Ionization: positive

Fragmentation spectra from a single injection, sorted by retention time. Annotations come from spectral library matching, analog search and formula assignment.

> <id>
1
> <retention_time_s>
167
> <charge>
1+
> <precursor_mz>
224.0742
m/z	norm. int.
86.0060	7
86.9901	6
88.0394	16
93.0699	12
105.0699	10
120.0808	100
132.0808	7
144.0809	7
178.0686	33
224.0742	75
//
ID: Fragments: 178.0686 C10H12NS+, 120.0808 C8H10N+. Likely formula C11H13NO2S ([M+H]+, ion C11H14NO2S+). Likely class: Carboxylic acids and derivatives.
Structure candidates for C11H13NO2S [M+H]+, most likely first: 2-(4-methylphenyl)-1,3-thiazolidine-4-carboxylic acid, Cc1ccc(C2NC(C(=O)O)CS2)cc1 (0.40); 2-(2-methylphenyl)-1,3-thiazolidine-4-carboxylic acid, Cc1ccccc1C1NC(C(=O)O)CS1 (0.05); 2-(3-methylphenyl)-1,3-thiazolidine-4-carboxylic acid, Cc1cccc(C2NC(C(=O)O)CS2)c1 (0.05); not listed (0.50)

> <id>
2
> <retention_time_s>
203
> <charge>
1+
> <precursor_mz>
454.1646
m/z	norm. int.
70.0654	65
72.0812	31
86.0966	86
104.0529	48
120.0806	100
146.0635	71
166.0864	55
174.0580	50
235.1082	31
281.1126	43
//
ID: Peaks explained: 120.0806 C8H10N+, 86.0966 C5H12N+. Likely formula C20H27N3O7S ([M+H]+, ion C20H28N3O7S+). Likely class: Polypeptides.
Structure candidates for C20H27N3O7S [M+H]+, most likely first: CSCCC(NC(C)=O)C(=O)NC(CC(=O)O)C(=O)NC(Cc1ccccc1)C(=O)O (in silico) (0.23); not listed (0.77)

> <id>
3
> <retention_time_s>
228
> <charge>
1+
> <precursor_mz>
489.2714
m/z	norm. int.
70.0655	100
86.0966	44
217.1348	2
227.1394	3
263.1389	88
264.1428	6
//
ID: Main product ions: 263.1389 C14H19N2O3+, 86.0966 C5H12N+, 70.0655 C4H8N+. The ion is C25H37N4O6+.

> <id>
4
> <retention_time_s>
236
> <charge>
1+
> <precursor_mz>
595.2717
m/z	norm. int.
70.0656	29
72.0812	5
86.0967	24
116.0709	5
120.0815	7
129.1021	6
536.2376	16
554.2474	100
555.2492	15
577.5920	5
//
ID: The ion is C26H47N2O9S2+. Another ion of the same compound would help confirm this.

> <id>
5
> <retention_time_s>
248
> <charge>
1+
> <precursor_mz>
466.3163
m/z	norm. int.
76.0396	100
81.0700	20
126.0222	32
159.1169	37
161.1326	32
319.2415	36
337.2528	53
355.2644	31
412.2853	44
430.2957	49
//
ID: Peaks explained: 430.2957 C26H40NO4+, 412.2853 C26H38NO3+, 337.2528 C24H33O+, 161.1326 C12H17+, 159.1169 C12H15+, 76.0396 C2H6NO2+. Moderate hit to glycohyocholic acid, CC(CCC(=O)NCC(=O)O)C1CCC2C3C(O)C(O)C4CC(O)CCC4(C)C3CCC12C; C26H43NO6 as [M+H]+. The formula is firmer than the structure. Alternative with the same formula: glycocholic acid (CC(CCC(=O)NCC(=O)O)C1CCC2C3C(O)CC4CC(O)CCC4(C)C3CC(O)C12C). Belongs to Steroids and steroid derivatives.

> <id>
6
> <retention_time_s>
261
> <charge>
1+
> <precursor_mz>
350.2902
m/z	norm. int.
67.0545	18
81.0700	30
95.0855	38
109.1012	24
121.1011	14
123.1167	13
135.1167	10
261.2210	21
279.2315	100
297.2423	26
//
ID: Likely formula C18H36O5 ([M+NH4]+, ion C18H40NO5+). Likely class: Fatty Acyls.
Structure candidates for C18H36O5 [M+NH4]+, most likely first: Isophloionolic acid, O=C(O)CCCCCCCC(O)C(O)CCCCCCCCO (0.19); not listed (0.81)

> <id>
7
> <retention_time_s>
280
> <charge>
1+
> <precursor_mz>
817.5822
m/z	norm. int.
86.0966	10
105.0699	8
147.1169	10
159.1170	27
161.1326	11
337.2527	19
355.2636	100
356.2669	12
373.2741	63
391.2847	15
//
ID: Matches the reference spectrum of Muricholic acid. Formula C24H40O5, ion [2M+H]+, structure CC(CCC(=O)O)C1CCC2C3C(O)C(O)C4CC(O)CCC4(C)C3CCC12C. Class: Lipids and lipid-like molecules / Steroids and steroid derivatives.

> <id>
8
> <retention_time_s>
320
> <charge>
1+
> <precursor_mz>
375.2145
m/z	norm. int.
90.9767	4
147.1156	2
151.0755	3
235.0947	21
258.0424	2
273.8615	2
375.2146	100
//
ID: Main product ions: 235.0947 C11H16NaO4+, 151.0755 C9H11O2+. Likely formula C20H32O5 ([M+Na]+, ion C20H32NaO5+).

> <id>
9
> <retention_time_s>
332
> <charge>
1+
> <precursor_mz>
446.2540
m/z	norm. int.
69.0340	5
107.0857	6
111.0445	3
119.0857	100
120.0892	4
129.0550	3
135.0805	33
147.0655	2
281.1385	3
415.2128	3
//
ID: The ion is C25H36NO6+.

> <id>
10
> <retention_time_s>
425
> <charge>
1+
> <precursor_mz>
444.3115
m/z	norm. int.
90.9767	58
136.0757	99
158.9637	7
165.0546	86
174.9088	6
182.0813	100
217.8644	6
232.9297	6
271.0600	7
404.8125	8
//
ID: Likely formula C27H41NO4 ([M+H]+, ion C27H42NO4+). Likely class: Carboxylic acids and derivatives.
